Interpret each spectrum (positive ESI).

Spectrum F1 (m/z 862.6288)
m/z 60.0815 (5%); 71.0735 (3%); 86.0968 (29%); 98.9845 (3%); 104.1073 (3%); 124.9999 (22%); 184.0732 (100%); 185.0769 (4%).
PC 42:6, C50H88NO8P, [M+H]+; phosphatidylcholine by its class-specific fragments. Only the total of carbons and double bonds is known. Observed at 4.0 min.
Peak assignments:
  m/z 60.0815 C3H10N+
  m/z 86.0968 C5H12N+
  m/z 124.9999 C2H6O4P+

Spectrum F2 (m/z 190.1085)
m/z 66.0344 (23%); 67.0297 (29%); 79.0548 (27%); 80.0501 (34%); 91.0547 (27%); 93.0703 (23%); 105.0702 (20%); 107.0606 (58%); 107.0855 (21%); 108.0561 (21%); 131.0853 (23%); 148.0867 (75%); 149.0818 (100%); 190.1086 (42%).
Ion formula probably C9H12N5+. (p = 0.80). Observed at 3.9 min.
Peak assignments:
  m/z 66.0344 C4H4N+ (C5H8N4 lost)
  m/z 67.0297 C3H3N2+ (C6H9N3 lost)
  m/z 79.0548 C6H7+ (C3H5N5 lost)
  m/z 80.0501 C5H6N+ (C4H6N4 lost)
  m/z 107.0606 C6H7N2+ (C3H5N3 lost)
  m/z 108.0561 C5H6N3+ (C4H6N2 lost)
  m/z 148.0867 C8H10N3+ (CH2N2 lost)
  m/z 149.0818 C7H9N4+ (C2H3N lost)
  m/z 190.1086 C9H12N5+ precursor

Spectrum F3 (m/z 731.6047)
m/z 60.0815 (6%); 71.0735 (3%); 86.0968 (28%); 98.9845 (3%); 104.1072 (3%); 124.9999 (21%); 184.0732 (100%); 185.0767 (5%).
Level 3: SM 36:1;O2 | C41H83N2O6P | [M+H]+. Sum composition; the individual chains are not resolved. Observed at 4.0 min.
Peak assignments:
  m/z 60.0815 C3H10N+
  m/z 86.0968 C5H12N+
  m/z 124.9999 C2H6O4P+

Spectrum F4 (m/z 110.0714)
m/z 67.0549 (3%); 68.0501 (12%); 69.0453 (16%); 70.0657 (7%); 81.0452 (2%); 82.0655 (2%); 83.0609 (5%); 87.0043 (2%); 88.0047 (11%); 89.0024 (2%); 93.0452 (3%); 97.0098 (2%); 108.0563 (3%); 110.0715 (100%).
The ion is C5H8N3+. (p = 1.00). Observed at 4.0 min.
Peak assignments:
  m/z 68.0501 C4H6N+ (CH2N2 lost)
  m/z 69.0453 C3H5N2+ (C2H3N lost)
  m/z 70.0657 C4H8N+ (CN2 lost)
  m/z 81.0452 C4H5N2+ (CH3N lost)
  m/z 83.0609 C4H7N2+ (HCN lost)
  m/z 93.0452 C5H5N2+ (NH3 lost)
  m/z 110.0715 C5H8N3+ precursor

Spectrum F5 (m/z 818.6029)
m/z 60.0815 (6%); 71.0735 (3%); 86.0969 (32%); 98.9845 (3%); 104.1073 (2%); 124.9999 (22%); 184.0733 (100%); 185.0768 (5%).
ether phosphatidylcholine; PC O-40:7; C48H84NO7P; [M+H]+. Observed at 4.0 min.
Peak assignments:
  m/z 60.0815 C3H10N+
  m/z 86.0969 C5H12N+
  m/z 124.9999 C2H6O4P+

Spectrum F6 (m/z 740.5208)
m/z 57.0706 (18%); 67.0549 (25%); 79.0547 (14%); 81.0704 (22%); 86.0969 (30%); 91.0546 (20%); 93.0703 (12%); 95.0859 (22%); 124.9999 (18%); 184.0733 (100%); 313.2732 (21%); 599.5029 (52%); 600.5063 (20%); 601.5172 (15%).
The ion is C41H75NO8P+. (p = 0.99). Observed at 4.0 min.
Peak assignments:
  m/z 57.0706 C4H9+
  m/z 67.0549 C5H7+
  m/z 79.0547 C6H7+
  m/z 81.0704 C6H9+
  m/z 86.0969 C5H12N+
  m/z 91.0546 C7H7+
  m/z 93.0703 C7H9+
  m/z 95.0859 C7H11+
  m/z 124.9999 C2H6O4P+
  m/z 313.2732 C19H37O3+
  m/z 599.5029 C39H67O4+ (C2H8NO4P lost)

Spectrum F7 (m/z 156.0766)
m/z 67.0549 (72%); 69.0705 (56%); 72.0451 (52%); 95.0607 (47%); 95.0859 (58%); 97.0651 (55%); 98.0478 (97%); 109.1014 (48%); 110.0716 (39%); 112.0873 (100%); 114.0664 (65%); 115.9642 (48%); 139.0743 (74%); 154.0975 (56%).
The ion is C6H10N3O2+. (p = 0.99). Observed at 3.9 min.
Candidates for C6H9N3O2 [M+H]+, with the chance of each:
  histidine, NC(Cc1c[nH]cn1)C(=O)O (0.12)
  not listed (0.88)
Peak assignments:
  m/z 67.0549 C5H7+ (CH3N3O2 lost)
  m/z 69.0705 C5H9+ (CHN3O2 lost)
  m/z 72.0451 C3H6NO+ (C3H4N2O lost)
  m/z 95.0607 C5H7N2+ (CH3NO2 lost)
  m/z 110.0716 C5H8N3+ (CH2O2 lost)
  m/z 112.0873 C5H10N3+ (CO2 lost)
  m/z 114.0664 C4H8N3O+ (C2H2O lost)
  m/z 139.0743 C6H9N3O+•

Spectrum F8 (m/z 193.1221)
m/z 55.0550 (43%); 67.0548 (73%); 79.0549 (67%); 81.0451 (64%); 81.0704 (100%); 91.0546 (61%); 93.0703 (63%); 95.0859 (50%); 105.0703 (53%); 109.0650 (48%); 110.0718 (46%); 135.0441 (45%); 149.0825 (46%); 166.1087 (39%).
The ion is C12H17O2+. (p = 1.00). Observed at 3.9 min.
Peak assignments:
  m/z 55.0550 C4H7+ (C8H10O2 lost)
  m/z 67.0548 C5H7+ (C7H10O2 lost)
  m/z 79.0549 C6H7+ (C6H10O2 lost)
  m/z 81.0704 C6H9+ (C6H8O2 lost)
  m/z 91.0546 C7H7+ (C5H10O2 lost)
  m/z 93.0703 C7H9+ (C5H8O2 lost)
  m/z 95.0859 C7H11+ (C5H6O2 lost)
  m/z 105.0703 C8H9+ (C4H8O2 lost)
  m/z 109.0650 C7H9O+ (C5H8O lost)
  m/z 135.0441 C8H7O2+ (C4H10 lost)

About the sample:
Organism or sample type: Mus musculus
Instrument: Q Exactive
Method: C8 column, positive mode, Q Exactive
Extract: methanol-water (1:1)
Material: heart slices
Latitude and longitude as deposited: 35.19 N, 97.44 W
Study: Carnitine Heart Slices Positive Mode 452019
